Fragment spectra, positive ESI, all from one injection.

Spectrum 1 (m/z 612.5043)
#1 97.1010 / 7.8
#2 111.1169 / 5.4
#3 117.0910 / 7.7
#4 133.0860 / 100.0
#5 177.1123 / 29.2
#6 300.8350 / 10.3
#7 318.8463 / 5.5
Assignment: Ion C32H70NO9+, likely [M+NH4]+ of C32H66O9; structure open. Confidence 0.95. Retention time: 10.4 min.
Chance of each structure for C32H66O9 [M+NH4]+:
- 0.50 CCCCCCCCCCCCCCCCOCCOCCOCCOCCOCCOCCOCCOCCO
- 0.50 not listed

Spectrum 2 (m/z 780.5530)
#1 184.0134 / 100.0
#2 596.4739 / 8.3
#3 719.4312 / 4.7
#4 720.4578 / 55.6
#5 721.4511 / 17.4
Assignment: The ion is C44H79NO8P+. Class: Glycerophospholipids. Confidence 0.92. Retention time: 17.1 min.

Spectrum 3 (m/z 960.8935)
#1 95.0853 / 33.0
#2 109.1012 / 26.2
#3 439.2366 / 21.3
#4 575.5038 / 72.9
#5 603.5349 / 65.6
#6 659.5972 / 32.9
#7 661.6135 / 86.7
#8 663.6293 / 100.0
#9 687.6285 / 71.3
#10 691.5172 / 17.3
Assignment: The ion is C61H118NO6+. Confidence 1.00. Retention time: 30.1 min.

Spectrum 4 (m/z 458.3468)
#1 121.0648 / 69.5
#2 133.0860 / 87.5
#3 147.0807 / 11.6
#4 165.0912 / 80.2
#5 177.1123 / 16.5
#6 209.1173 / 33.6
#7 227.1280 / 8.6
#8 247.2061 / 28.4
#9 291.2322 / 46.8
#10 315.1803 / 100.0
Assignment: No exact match. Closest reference: MG 18:3 ([M+NH4]+ 370.2952), shifted by +88.0524 (+C4H8O2). Likely C25H44O6, observed as [M+NH4]+. The formula is firmer than the structure. Retention time: 7.0 min.

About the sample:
MS platform: LTQ Velos ETD
Preparation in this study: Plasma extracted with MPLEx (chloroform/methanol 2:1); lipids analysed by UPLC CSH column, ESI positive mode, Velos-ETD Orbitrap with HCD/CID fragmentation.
Method: LC-MS/MS lipidomics, positive mode
Run type: pooled QC
Project: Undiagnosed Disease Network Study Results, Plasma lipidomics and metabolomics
